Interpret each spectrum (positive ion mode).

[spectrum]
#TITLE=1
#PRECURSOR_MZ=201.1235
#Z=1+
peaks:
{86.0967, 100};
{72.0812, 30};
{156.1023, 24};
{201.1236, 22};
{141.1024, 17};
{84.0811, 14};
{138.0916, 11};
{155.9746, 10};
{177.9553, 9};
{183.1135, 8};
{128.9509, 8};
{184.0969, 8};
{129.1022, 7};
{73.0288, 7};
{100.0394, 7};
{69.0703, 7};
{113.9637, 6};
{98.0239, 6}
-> The ion is C9H17N2O3+. (p = 0.93). Observed at 1.2 min.
Peaks:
  69.0703 C5H9+
  72.0812 C4H10N+
  73.0288 C3H5O2+
  84.0811 C5H10N+
  86.0967 C5H12N+
  98.0239 C4H4NO2+
  100.0394 C4H6NO2+
  129.1022 C6H13N2O+
  138.0916 C8H12NO+
  141.1024 C7H13N2O+
  156.1023 C8H14NO2+
  183.1135 C9H15N2O2+
  184.0969 C9H14NO3+
  201.1236 C9H17N2O3+ (precursor)

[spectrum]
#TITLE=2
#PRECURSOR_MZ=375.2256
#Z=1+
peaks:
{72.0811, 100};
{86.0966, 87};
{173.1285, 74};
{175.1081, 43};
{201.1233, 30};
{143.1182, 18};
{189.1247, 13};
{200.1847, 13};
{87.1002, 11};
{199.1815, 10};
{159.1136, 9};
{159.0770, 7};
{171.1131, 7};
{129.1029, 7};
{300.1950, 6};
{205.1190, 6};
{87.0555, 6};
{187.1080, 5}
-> C16H31N4O6+; most likely C16H30N4O6 as [M+H]+. No structure assigned. (p = 0.96). Observed at 1.5 min.
Possible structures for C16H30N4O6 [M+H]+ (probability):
  CCC(C)C(NC(=O)C(N)CO)C(=O)NC(C(=O)NCC(=O)O)C(C)C (in silico): 7%
  CC(C)CC(NC(=O)C(N)CO)C(=O)NC(C(=O)NCC(=O)O)C(C)C (in silico): 5%
  not listed: 88%
Peaks:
  72.0811 C4H10N+
  86.0966 C5H12N+
  87.0555 C3H7N2O+
  129.1029 C6H13N2O+
  143.1182 C7H15N2O+
  159.0770 C6H11N2O3+
  159.1136 C7H15N2O2+
  171.1131 C8H15N2O2+
  173.1285 C8H17N2O2+
  175.1081 C7H15N2O3+
  187.1080 C8H15N2O3+
  199.1815 C11H23N2O+
  201.1233 C9H17N2O3+
  205.1190 C8H17N2O4+

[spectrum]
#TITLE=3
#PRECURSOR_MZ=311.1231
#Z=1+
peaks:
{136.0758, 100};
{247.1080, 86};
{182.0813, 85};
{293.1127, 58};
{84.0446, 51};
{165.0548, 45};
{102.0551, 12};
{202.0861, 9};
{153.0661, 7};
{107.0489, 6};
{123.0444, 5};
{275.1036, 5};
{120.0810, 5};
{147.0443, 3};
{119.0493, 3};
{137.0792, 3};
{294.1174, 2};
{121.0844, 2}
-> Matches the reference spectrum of alpha-Glutamyl-Tyrosine. Formula C14H18N2O6, ion [M+H]+, structure NC(CCC(=O)O)C(O)=NC(Cc1ccc(O)cc1)C(=O)O. Observed at 1.0 min.
Peaks:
  84.0446 C4H6NO+
  102.0551 C4H8NO2+ from *C(N)CCC(=O)O
  136.0758 C8H10NO+ tyrosine immonium
  153.0661 C7H9N2O2+
  165.0548 C9H9O3+ from *C(Cc1ccc(O)cc1)C(=O)O
  182.0813 C9H12NO3+
  202.0861 C12H12NO2+
  247.1080 C13H15N2O3+
  293.1127 C14H17N2O5+

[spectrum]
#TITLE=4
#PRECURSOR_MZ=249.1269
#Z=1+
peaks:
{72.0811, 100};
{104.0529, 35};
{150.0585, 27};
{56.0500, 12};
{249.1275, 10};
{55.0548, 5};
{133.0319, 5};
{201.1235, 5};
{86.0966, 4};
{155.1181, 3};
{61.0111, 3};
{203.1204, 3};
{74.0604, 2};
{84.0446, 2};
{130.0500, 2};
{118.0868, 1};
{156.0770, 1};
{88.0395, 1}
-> Level 2: C10H20N2O3S | [M+H]+ | CSCCC(NC(=O)C(N)C(C)C)C(=O)O. Observed at 1.0 min.
Peaks:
  55.0548 C4H7+
  56.0500 C3H6N+
  72.0811 C4H10N+ valine immonium
  84.0446 C4H6NO+
  86.0966 C5H12N+
  104.0529 C4H10NS+
  130.0500 C5H8NO3+
  133.0319 C5H9O2S+ from *C(CCSC)C(=O)O
  150.0585 C5H12NO2S+ from *NC(CCSC)C(=O)O
  155.1181 C8H15N2O+
  201.1235 C9H17N2O3+
  249.1275 C10H21N2O3S+ (precursor)

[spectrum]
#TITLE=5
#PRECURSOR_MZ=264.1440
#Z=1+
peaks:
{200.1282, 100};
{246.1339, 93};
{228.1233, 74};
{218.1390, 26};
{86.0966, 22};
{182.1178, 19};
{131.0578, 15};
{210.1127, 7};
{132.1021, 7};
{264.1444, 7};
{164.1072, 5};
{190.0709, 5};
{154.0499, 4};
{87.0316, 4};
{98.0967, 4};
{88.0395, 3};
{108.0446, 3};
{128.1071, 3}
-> Level 3: related to the [M+H]+ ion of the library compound, CC(C)CC(NC(C=O)C(O)C(O)C(O)CO)C(=O)O, with -CH2O (-30.0106 Da). 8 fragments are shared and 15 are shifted. That gives C11H21NO6 ([M+H]+). The scaffold is a hypothesis. Observed at 0.9 min.
Peaks:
  86.0966 C5H12N+
  88.0395 C3H6NO2+
  98.0967 C6H12N+
  128.1071 C7H14NO+
  132.1021 C6H14NO2+
  164.1072 C10H14NO+
  182.1178 C10H16NO2+
  190.0709 C7H12NO5+
  200.1282 C10H18NO3+
  210.1127 C11H16NO3+
  218.1390 C10H20NO4+
  228.1233 C11H18NO4+
  246.1339 C11H20NO5+
  264.1444 C11H22NO6+ (precursor)

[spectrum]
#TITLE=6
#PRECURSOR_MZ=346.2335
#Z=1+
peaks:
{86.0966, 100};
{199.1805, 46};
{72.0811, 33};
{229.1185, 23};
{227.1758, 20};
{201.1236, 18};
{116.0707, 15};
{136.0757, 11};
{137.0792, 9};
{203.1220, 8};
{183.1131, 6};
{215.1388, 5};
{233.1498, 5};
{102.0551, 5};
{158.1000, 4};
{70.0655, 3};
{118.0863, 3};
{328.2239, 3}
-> C16H32N3O5+; most likely C16H31N3O5 as [M+H]+. No structure assigned. (p = 0.95). Observed at 1.4 min.
Peaks:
  72.0811 C4H10N+
  86.0966 C5H12N+
  102.0551 C4H8NO2+
  116.0707 C5H10NO2+
  136.0757 C8H10NO+
  183.1131 C9H15N2O2+
  199.1805 C11H23N2O+
  201.1236 C9H17N2O3+
  215.1388 C10H19N2O3+
  227.1758 C12H23N2O2+
  229.1185 C10H17N2O4+
  233.1498 C10H21N2O4+

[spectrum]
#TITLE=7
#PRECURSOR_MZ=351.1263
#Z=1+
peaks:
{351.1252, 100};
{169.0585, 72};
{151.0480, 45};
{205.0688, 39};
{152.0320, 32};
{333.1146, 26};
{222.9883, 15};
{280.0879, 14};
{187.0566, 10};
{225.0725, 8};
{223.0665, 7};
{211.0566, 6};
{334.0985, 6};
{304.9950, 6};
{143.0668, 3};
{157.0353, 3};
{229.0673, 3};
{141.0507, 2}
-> Unknown. Observed at 0.6 min.

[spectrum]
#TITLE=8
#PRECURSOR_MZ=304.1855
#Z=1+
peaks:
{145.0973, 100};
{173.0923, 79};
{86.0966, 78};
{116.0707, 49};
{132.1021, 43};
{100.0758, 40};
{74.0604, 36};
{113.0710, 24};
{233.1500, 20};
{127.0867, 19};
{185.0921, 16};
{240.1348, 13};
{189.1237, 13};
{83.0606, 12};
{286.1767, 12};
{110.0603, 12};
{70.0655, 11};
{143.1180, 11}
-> C13H26N3O5+; most likely C13H25N3O5 as [M+H]+. No structure assigned. (p = 0.95). Observed at 1.3 min.
Possible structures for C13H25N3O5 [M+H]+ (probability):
  Ala-Thr-Leu, CC(C)CC(NC(=O)C(NC(=O)C(C)N)C(C)O)C(=O)O: 10%
  Thr-Ala-Leu, CC(C)CC(NC(=O)C(C)NC(=O)C(N)C(C)O)C(=O)O: 6%
  Ala-Thr-Ile, CCC(C)C(NC(=O)C(NC(=O)C(C)N)C(C)O)C(=O)O: 4%
  not listed: 80%
Peaks:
  70.0655 C4H8N+
  74.0604 C3H8NO+
  83.0606 C4H7N2+
  86.0966 C5H12N+
  100.0758 C5H10NO+
  110.0603 C6H8NO+
  113.0710 C5H9N2O+
  116.0707 C5H10NO2+
  127.0867 C6H11N2O+
  132.1021 C6H14NO2+
  143.1180 C7H15N2O+
  145.0973 C6H13N2O2+
  173.0923 C7H13N2O3+
  185.0921 C8H13N2O3+
  189.1237 C8H17N2O3+
  233.1500 C10H21N2O4+
  240.1348 C11H18N3O3+
  286.1767 C13H24N3O4+

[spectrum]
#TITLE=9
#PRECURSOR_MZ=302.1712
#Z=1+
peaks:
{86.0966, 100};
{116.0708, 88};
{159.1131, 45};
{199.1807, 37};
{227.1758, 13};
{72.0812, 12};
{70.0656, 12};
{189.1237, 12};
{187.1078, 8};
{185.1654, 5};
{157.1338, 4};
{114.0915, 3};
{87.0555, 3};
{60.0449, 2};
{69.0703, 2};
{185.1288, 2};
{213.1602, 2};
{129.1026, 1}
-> C13H24N3O5+; most likely C13H23N3O5 as [M+H]+. No structure assigned. (p = 0.92). Observed at 1.3 min.
Peaks:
  70.0656 C4H8N+
  72.0812 C4H10N+
  86.0966 C5H12N+
  116.0708 C5H10NO2+
  157.1338 C8H17N2O+
  159.1131 C7H15N2O2+
  185.1654 C10H21N2O+
  187.1078 C8H15N2O3+
  189.1237 C8H17N2O3+
  199.1807 C11H23N2O+
  227.1758 C12H23N2O2+

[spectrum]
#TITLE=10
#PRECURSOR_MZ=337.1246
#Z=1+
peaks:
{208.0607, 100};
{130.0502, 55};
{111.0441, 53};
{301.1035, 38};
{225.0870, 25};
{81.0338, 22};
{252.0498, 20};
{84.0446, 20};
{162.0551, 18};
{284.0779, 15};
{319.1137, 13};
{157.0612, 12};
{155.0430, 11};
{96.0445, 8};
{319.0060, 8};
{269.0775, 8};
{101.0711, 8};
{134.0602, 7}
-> C12H21N2O9+; most likely C12H20N2O9 as [M+H]+. No structure assigned. Class: Carboxylic acids and derivatives. (p = 0.97). Observed at 0.8 min.
Peaks:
  81.0338 C5H5O+
  84.0446 C4H6NO+
  96.0445 C5H6NO+
  101.0711 C4H9N2O+
  111.0441 C6H7O2+
  130.0502 C5H8NO3+
  134.0602 C8H8NO+
  157.0612 C6H9N2O3+
  162.0551 C9H8NO2+
  208.0607 C10H10NO4+
  225.0870 C10H13N2O4+
  252.0498 C11H10NO6+
  269.0775 C11H13N2O6+
  301.1035 C12H17N2O7+
  319.1137 C12H19N2O8+

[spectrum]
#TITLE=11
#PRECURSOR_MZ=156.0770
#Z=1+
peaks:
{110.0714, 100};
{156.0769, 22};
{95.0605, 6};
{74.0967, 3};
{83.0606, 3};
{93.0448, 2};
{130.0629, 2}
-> histidine, NC(Cc1c[nH]cn1)C(=O)O; C6H9N3O2, [M+H]+. No standard was run. (p = 0.91). Observed at 0.6 min.
Possible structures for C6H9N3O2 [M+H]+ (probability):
  histidine, NC(Cc1c[nH]cn1)C(=O)O: 91%
  not listed: 9%
Peaks:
  95.0605 C5H7N2+
  110.0714 C5H8N3+ histidine immonium
  156.0769 C6H10N3O2+ (precursor)

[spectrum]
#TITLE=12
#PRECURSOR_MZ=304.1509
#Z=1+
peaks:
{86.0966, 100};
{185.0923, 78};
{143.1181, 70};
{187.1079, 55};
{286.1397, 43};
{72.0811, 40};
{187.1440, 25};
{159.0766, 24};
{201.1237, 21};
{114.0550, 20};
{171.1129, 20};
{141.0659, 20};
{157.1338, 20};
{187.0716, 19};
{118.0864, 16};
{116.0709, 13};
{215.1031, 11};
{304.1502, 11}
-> C12H22N3O6+; most likely C12H21N3O6 as [M+H]+. No structure assigned. (p = 0.99). Observed at 0.9 min.
Peaks:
  72.0811 C4H10N+
  86.0966 C5H12N+
  114.0550 C5H8NO2+
  116.0709 C5H10NO2+
  118.0864 C5H12NO2+
  141.0659 C6H9N2O2+
  143.1181 C7H15N2O+
  157.1338 C8H17N2O+
  159.0766 C6H11N2O3+
  171.1129 C8H15N2O2+
  185.0923 C8H13N2O3+
  187.0716 C7H11N2O4+
  187.1079 C8H15N2O3+
  187.1440 C9H19N2O2+
  201.1237 C9H17N2O3+
  215.1031 C9H15N2O4+
  286.1397 C12H20N3O5+
  304.1502 C12H22N3O6+ (precursor)

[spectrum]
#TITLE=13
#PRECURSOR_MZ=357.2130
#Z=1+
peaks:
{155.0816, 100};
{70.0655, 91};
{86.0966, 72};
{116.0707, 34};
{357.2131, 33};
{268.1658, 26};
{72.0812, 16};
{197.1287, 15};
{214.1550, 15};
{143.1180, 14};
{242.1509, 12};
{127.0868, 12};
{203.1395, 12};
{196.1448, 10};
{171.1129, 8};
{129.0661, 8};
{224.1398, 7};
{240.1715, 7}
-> C16H29N4O5+; most likely C16H28N4O5 as [M+H]+. No structure assigned. (p = 0.96). Observed at 1.3 min.
Possible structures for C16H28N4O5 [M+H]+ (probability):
  CCC(C)C(NC(=O)CNC(=O)C1CCCN1)C(=O)NC(C)C(=O)O (in silico): 8%
  CC(C)CC(NC(=O)CNC(=O)C1CCCN1)C(=O)NC(C)C(=O)O (in silico): 3%
  not listed: 89%
Peaks:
  70.0655 C4H8N+
  72.0812 C4H10N+
  86.0966 C5H12N+
  116.0707 C5H10NO2+
  127.0868 C6H11N2O+
  129.0661 C5H9N2O2+
  143.1180 C7H15N2O+
  155.0816 C7H11N2O2+
  171.1129 C8H15N2O2+
  196.1448 C10H18N3O+
  197.1287 C10H17N2O2+
  203.1395 C9H19N2O3+
  214.1550 C10H20N3O2+
  224.1398 C11H18N3O2+
  240.1715 C12H22N3O2+
  242.1509 C11H20N3O3+
  268.1658 C13H22N3O3+
  357.2131 C16H29N4O5+ (precursor)

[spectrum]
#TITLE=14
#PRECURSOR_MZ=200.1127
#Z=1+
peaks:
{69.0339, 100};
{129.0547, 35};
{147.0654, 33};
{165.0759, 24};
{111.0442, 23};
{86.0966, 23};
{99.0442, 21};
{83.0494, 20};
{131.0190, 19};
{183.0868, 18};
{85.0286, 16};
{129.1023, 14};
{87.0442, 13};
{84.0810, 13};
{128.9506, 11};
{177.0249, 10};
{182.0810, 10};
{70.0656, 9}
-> The ion is C6H18NO6+. Class: Organooxygen compounds. (p = 1.00). Observed at 0.9 min.
Peaks:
  69.0339 C4H5O+
  83.0494 C5H7O+
  85.0286 C4H5O2+
  87.0442 C4H7O2+
  99.0442 C5H7O2+
  111.0442 C6H7O2+
  129.0547 C6H9O3+
  147.0654 C6H11O4+
  165.0759 C6H13O5+
  183.0868 C6H15O6+

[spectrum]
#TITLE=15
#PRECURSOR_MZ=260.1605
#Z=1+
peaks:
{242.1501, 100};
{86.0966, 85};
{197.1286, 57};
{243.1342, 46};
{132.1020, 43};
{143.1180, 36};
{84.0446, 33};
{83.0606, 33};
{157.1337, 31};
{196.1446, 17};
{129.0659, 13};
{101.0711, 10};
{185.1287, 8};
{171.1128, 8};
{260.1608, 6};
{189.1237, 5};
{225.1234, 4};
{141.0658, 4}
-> C11H22N3O4+; most likely C11H21N3O4 as [M+H]+. No structure assigned. Class: Carboxylic acids and derivatives. (p = 0.99). Observed at 1.0 min.
Possible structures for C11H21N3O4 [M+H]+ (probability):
  Gln-Ile, CCC(C)C(NC(=O)C(N)CCC(N)=O)C(=O)O: 10%
  Gln-Leu, CC(C)CC(NC(=O)C(N)CCC(N)=O)C(=O)O: 6%
  not listed: 84%
Peaks:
  83.0606 C4H7N2+
  84.0446 C4H6NO+
  86.0966 C5H12N+
  101.0711 C4H9N2O+
  129.0659 C5H9N2O2+
  132.1020 C6H14NO2+
  143.1180 C7H15N2O+
  157.1337 C8H17N2O+
  171.1128 C8H15N2O2+
  185.1287 C9H17N2O2+
  189.1237 C8H17N2O3+
  196.1446 C10H18N3O+
  197.1286 C10H17N2O2+
  225.1234 C11H17N2O3+
  242.1501 C11H20N3O3+
  243.1342 C11H19N2O4+
  260.1608 C11H22N3O4+ (precursor)

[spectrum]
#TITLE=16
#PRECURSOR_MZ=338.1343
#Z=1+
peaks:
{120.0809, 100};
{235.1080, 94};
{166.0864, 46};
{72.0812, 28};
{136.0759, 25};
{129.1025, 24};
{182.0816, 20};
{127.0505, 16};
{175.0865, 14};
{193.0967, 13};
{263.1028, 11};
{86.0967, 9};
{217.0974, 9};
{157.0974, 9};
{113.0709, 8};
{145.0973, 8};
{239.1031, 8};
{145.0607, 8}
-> C15H20N3O6+; most likely C15H19N3O6 as [M+H]+. No structure assigned. (p = 0.97). Observed at 1.4 min.
Possible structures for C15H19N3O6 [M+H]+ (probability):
  Asp-Gly-Phe, NC(CC(=O)O)C(=O)NCC(=O)NC(Cc1ccccc1)C(=O)O: 7%
  Asp-Phe-Gly, NC(CC(=O)O)C(=O)NC(Cc1ccccc1)C(=O)NCC(=O)O: 5%
  Gly-Asp-Phe, NCC(=O)NC(CC(=O)O)C(=O)NC(Cc1ccccc1)C(=O)O: 4%
  not listed: 84%
Peaks:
  72.0812 C4H10N+
  86.0967 C5H12N+
  113.0709 C5H9N2O+
  120.0809 C8H10N+
  127.0505 C5H7N2O2+
  129.1025 C6H13N2O+
  136.0759 C8H10NO+
  145.0607 C5H9N2O3+
  145.0973 C6H13N2O2+
  157.0974 C7H13N2O2+
  166.0864 C9H12NO2+
  175.0865 C10H11N2O+
  182.0816 C9H12NO3+
  193.0967 C10H13N2O2+
  217.0974 C12H13N2O2+
  235.1080 C12H15N2O3+
  239.1031 C11H15N2O4+
  263.1028 C13H15N2O4+

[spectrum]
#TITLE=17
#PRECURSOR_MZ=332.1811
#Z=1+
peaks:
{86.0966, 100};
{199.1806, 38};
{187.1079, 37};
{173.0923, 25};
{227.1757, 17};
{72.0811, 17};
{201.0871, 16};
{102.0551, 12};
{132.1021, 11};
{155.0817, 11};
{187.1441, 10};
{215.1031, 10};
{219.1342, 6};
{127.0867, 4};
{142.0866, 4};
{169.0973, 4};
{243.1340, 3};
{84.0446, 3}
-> C14H26N3O6+; most likely C14H25N3O6 as [M+H]+. No structure assigned. (p = 0.98). Observed at 1.3 min.
Possible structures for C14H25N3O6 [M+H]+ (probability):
  Asp-Val-Val, CC(C)C(NC(=O)C(NC(=O)C(N)CC(=O)O)C(C)C)C(=O)O: 15%
  not listed: 85%
Peaks:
  72.0811 C4H10N+
  86.0966 C5H12N+
  102.0551 C4H8NO2+
  132.1021 C6H14NO2+
  155.0817 C7H11N2O2+
  173.0923 C7H13N2O3+
  187.1079 C8H15N2O3+
  187.1441 C9H19N2O2+
  199.1806 C11H23N2O+
  201.0871 C8H13N2O4+
  215.1031 C9H15N2O4+
  219.1342 C9H19N2O4+
  227.1757 C12H23N2O2+

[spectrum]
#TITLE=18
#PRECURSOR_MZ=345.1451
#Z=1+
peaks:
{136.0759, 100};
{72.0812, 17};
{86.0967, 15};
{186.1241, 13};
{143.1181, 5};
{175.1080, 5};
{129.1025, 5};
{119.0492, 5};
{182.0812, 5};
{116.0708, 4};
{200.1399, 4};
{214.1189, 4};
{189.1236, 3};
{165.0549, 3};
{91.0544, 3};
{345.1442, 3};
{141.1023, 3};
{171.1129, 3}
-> C18H20N2O5, [M+H]+: Tyr-Tyr or an isomer (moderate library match). NC(Cc1ccc(O)cc1)C(O)=NC(Cc1ccc(O)cc1)C(=O)O. Observed at 1.4 min.
Peaks:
  91.0544 C7H7+
  119.0492 C8H7O+
  136.0759 C8H10NO+
  165.0549 C9H9O3+
  182.0812 C9H12NO3+
  345.1442 C18H21N2O5+ (precursor)

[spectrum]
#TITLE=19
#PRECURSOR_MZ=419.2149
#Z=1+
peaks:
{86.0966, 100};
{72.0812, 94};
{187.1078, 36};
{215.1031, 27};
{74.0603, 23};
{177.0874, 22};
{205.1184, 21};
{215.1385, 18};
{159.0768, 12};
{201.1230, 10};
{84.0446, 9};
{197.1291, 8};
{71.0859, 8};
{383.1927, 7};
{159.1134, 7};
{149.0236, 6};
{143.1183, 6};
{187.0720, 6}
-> C17H31N4O8+; most likely C17H30N4O8 as [M+H]+. No structure assigned. (p = 0.92). Observed at 1.1 min.
Peaks:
  71.0859 C5H11+
  72.0812 C4H10N+
  74.0603 C3H8NO+
  84.0446 C4H6NO+
  86.0966 C5H12N+
  143.1183 C7H15N2O+
  149.0236 C8H5O3+
  159.0768 C6H11N2O3+
  159.1134 C7H15N2O2+
  177.0874 C6H13N2O4+
  187.0720 C7H11N2O4+
  187.1078 C8H15N2O3+
  197.1291 C10H17N2O2+
  201.1230 C9H17N2O3+
  205.1184 C8H17N2O4+
  215.1031 C9H15N2O4+
  215.1385 C10H19N2O3+
  383.1927 C17H27N4O6+

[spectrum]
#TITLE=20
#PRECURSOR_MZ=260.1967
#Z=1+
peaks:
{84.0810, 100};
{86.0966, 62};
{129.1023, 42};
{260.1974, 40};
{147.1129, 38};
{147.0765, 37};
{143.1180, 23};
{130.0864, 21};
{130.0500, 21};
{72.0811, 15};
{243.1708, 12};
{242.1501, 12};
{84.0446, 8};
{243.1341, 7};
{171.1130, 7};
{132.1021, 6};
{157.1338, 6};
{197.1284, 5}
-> C12H26N3O3+; most likely C12H25N3O3 as [M+H]+. No structure assigned. Class: Carboxylic acids and derivatives. (p = 0.98). Observed at 0.7 min.
Possible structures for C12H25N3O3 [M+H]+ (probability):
  leucyllysine, CC(C)CC(N)C(=O)NC(CCCCN)C(=O)O: 13%
  isoleucyl-lysine, CCC(C)C(N)C(=O)NC(CCCCN)C(=O)O: 4%
  not listed: 83%
Peaks:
  72.0811 C4H10N+
  84.0446 C4H6NO+
  84.0810 C5H10N+
  86.0966 C5H12N+
  129.1023 C6H13N2O+
  130.0500 C5H8NO3+
  130.0864 C6H12NO2+
  132.1021 C6H14NO2+
  143.1180 C7H15N2O+
  147.0765 C5H11N2O3+
  147.1129 C6H15N2O2+
  157.1338 C8H17N2O+
  171.1130 C8H15N2O2+
  197.1284 C10H17N2O2+
  243.1708 C12H23N2O3+
  260.1974 C12H26N3O3+ (precursor)

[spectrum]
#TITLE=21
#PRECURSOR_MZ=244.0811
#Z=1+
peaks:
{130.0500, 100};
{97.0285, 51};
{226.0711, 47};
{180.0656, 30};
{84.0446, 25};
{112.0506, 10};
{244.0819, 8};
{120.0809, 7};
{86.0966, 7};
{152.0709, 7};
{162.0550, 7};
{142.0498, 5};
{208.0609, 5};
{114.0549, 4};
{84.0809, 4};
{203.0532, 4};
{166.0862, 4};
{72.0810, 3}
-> C10H14NO6+; most likely C10H13NO6 as [M+H]+. No structure assigned. Class: Carboxylic acids and derivatives. (p = 0.96). Observed at 0.9 min.
Peaks:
  84.0446 C4H6NO+
  84.0809 C5H10N+
  97.0285 C5H5O2+
  114.0549 C5H8NO2+
  120.0809 C8H10N+
  130.0500 C5H8NO3+
  142.0498 C6H8NO3+
  152.0709 C8H10NO2+
  162.0550 C9H8NO2+
  180.0656 C9H10NO3+
  208.0609 C10H10NO4+
  226.0711 C10H12NO5+
  244.0819 C10H14NO6+ (precursor)

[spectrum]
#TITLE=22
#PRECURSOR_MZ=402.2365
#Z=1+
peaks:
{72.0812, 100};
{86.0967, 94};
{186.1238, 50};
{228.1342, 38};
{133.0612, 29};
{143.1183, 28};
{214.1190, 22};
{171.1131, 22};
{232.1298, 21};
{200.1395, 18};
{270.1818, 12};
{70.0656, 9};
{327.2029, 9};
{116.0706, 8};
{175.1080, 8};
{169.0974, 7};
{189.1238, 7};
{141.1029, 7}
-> C17H32N5O6+; most likely C17H31N5O6 as [M+H]+. No structure assigned. (p = 0.98). Observed at 1.4 min.
Peaks:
  70.0656 C4H8N+
  72.0812 C4H10N+
  86.0967 C5H12N+
  116.0706 C5H10NO2+
  133.0612 C4H9N2O3+
  141.1029 C7H13N2O+
  143.1183 C7H15N2O+
  169.0974 C8H13N2O2+
  171.1131 C8H15N2O2+
  175.1080 C7H15N2O3+
  186.1238 C8H16N3O2+
  189.1238 C8H17N2O3+
  200.1395 C9H18N3O2+
  214.1190 C9H16N3O3+
  228.1342 C10H18N3O3+
  232.1298 C9H18N3O4+
  270.1818 C13H24N3O3+
  327.2029 C15H27N4O4+

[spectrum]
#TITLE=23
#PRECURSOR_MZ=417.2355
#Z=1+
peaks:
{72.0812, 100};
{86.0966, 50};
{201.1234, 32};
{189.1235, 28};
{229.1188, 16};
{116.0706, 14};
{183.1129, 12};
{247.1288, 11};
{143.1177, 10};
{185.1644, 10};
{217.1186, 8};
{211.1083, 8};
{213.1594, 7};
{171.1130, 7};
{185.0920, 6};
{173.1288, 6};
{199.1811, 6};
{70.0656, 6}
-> C18H33N4O7+; most likely C18H32N4O7 as [M+H]+. No structure assigned. (p = 0.94). Observed at 1.2 min.
Peaks:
  70.0656 C4H8N+
  72.0812 C4H10N+
  86.0966 C5H12N+
  116.0706 C5H10NO2+
  143.1177 C7H15N2O+
  171.1130 C8H15N2O2+
  173.1288 C8H17N2O2+
  183.1129 C9H15N2O2+
  185.0920 C8H13N2O3+
  185.1644 C10H21N2O+
  189.1235 C8H17N2O3+
  199.1811 C11H23N2O+
  201.1234 C9H17N2O3+
  211.1083 C10H15N2O3+
  213.1594 C11H21N2O2+
  217.1186 C9H17N2O4+
  229.1188 C10H17N2O4+
  247.1288 C10H19N2O5+

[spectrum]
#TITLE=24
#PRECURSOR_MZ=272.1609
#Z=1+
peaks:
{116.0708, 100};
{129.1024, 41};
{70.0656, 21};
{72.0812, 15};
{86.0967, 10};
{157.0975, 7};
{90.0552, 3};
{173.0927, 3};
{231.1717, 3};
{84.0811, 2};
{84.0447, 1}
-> C12H22N3O4+; most likely C12H21N3O4 as [M+H]+. No structure assigned. (p = 0.99). Observed at 1.1 min.
Possible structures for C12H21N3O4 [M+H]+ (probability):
  Val-Gly-Pro, CC(C)C(N)C(=O)NCC(=O)N1CCCC1C(=O)O: 8%
  Gly-Val-Pro, CC(C)C(NC(=O)CN)C(=O)N1CCCC1C(=O)O: 8%
  not listed: 84%
Peaks:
  70.0656 C4H8N+
  72.0812 C4H10N+
  86.0967 C5H12N+
  116.0708 C5H10NO2+
  129.1024 C6H13N2O+
  157.0975 C7H13N2O2+

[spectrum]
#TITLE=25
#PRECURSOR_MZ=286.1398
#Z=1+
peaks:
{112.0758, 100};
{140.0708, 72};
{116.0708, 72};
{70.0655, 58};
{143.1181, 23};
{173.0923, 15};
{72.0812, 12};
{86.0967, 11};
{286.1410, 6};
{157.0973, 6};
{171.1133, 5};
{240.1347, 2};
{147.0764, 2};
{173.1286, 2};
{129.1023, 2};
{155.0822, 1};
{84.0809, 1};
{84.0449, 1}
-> C12H20N3O5+; most likely C12H19N3O5 as [M+H]+. No structure assigned. (p = 0.94). Observed at 1.1 min.
Possible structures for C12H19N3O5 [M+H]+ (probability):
  CC(=O)N1CCCC1C(=O)NC(CCC(N)=O)C(=O)O (in silico): 15%
  not listed: 85%
Peaks:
  70.0655 C4H8N+
  72.0812 C4H10N+
  86.0967 C5H12N+
  112.0758 C6H10NO+
  116.0708 C5H10NO2+
  140.0708 C7H10NO2+
  143.1181 C7H15N2O+
  157.0973 C7H13N2O2+
  171.1133 C8H15N2O2+
  173.0923 C7H13N2O3+
  286.1410 C12H20N3O5+ (precursor)

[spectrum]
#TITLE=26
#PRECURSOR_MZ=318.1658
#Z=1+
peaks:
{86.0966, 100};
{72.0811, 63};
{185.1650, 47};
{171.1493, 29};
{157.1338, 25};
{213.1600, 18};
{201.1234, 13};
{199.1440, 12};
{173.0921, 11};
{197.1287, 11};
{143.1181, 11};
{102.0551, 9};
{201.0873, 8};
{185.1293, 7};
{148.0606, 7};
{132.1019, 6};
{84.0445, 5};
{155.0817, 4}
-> C13H24N3O6+; most likely C13H23N3O6 as [M+H]+. No structure assigned. (p = 0.98). Observed at 0.9 min.
Possible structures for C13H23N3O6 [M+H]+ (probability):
  Ala-Val-Glu, CC(N)C(=O)NC(C(=O)NC(CCC(=O)O)C(=O)O)C(C)C: 9%
  Val-Ala-Glu, CC(NC(=O)C(N)C(C)C)C(=O)NC(CCC(=O)O)C(=O)O: 7%
  Gly-Ile-Glu, CCC(C)C(NC(=O)CN)C(=O)NC(CCC(=O)O)C(=O)O: 3%
  not listed: 81%
Peaks:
  72.0811 C4H10N+
  84.0445 C4H6NO+
  86.0966 C5H12N+
  102.0551 C4H8NO2+
  132.1019 C6H14NO2+
  143.1181 C7H15N2O+
  148.0606 C5H10NO4+
  155.0817 C7H11N2O2+
  157.1338 C8H17N2O+
  171.1493 C9H19N2O+
  173.0921 C7H13N2O3+
  185.1293 C9H17N2O2+
  185.1650 C10H21N2O+
  197.1287 C10H17N2O2+
  199.1440 C10H19N2O2+
  201.0873 C8H13N2O4+
  201.1234 C9H17N2O3+
  213.1600 C11H21N2O2+

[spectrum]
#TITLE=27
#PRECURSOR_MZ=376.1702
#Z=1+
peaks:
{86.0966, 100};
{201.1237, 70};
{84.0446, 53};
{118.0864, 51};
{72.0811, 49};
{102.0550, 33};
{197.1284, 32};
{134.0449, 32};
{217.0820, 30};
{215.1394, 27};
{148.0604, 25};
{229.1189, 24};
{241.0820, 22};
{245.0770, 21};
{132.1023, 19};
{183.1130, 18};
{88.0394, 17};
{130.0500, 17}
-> C15H26N3O8+; most likely C15H25N3O8 as [M+H]+. No structure assigned. (p = 0.95). Observed at 1.0 min.
Peaks:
  72.0811 C4H10N+
  84.0446 C4H6NO+
  86.0966 C5H12N+
  88.0394 C3H6NO2+
  102.0550 C4H8NO2+
  118.0864 C5H12NO2+
  130.0500 C5H8NO3+
  132.1023 C6H14NO2+
  134.0449 C4H8NO4+
  148.0604 C5H10NO4+
  183.1130 C9H15N2O2+
  197.1284 C10H17N2O2+
  201.1237 C9H17N2O3+
  215.1394 C10H19N2O3+
  217.0820 C8H13N2O5+
  229.1189 C10H17N2O4+
  241.0820 C10H13N2O5+
  245.0770 C9H13N2O6+

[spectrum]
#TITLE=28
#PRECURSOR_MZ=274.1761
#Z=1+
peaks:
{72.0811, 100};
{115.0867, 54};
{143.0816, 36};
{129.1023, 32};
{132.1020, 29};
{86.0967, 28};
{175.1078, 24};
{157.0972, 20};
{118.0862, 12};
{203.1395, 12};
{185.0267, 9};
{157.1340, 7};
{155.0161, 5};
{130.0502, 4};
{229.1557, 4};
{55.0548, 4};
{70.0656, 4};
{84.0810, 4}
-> C12H24N3O4+; most likely C12H23N3O4 as [M+H]+. No structure assigned. (p = 0.99). Observed at 1.2 min.
Peaks:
  55.0548 C4H7+
  70.0656 C4H8N+
  72.0811 C4H10N+
  86.0967 C5H12N+
  115.0867 C5H11N2O+
  118.0862 C5H12NO2+
  129.1023 C6H13N2O+
  130.0502 C5H8NO3+
  132.1020 C6H14NO2+
  143.0816 C6H11N2O2+
  157.0972 C7H13N2O2+
  157.1340 C8H17N2O+
  175.1078 C7H15N2O3+
  203.1395 C9H19N2O3+
  229.1557 C11H21N2O3+

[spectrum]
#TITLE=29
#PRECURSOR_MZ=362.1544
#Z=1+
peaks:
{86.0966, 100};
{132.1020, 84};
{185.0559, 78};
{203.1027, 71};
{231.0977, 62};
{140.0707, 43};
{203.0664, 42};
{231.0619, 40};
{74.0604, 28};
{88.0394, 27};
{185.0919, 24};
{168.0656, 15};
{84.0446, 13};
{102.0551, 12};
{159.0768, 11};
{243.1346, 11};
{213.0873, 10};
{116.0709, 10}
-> C14H24N3O8+; most likely C14H23N3O8 as [M+H]+. No structure assigned. (p = 0.99). Observed at 1.3 min.
Possible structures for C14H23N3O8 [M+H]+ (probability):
  Asp-Asp-Ile, CCC(C)C(NC(=O)C(CC(=O)O)NC(=O)C(N)CC(=O)O)C(=O)O: 5%
  Asp-Asp-Leu, CC(C)CC(NC(=O)C(CC(=O)O)NC(=O)C(N)CC(=O)O)C(=O)O: 5%
  not listed: 90%
Peaks:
  74.0604 C3H8NO+
  84.0446 C4H6NO+
  86.0966 C5H12N+
  88.0394 C3H6NO2+
  102.0551 C4H8NO2+
  116.0709 C5H10NO2+
  132.1020 C6H14NO2+
  140.0707 C7H10NO2+
  159.0768 C6H11N2O3+
  168.0656 C8H10NO3+
  185.0559 C7H9N2O4+
  185.0919 C8H13N2O3+
  203.0664 C7H11N2O5+
  203.1027 C8H15N2O4+
  213.0873 C9H13N2O4+
  231.0619 C8H11N2O6+
  231.0977 C9H15N2O5+
  243.1346 C11H19N2O4+

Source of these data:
Instrument: Q Exactive
Extract: methanol-water 1:1
Material: Lettuce
Method: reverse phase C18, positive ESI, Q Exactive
Dataset: Burger ingredients common human diet
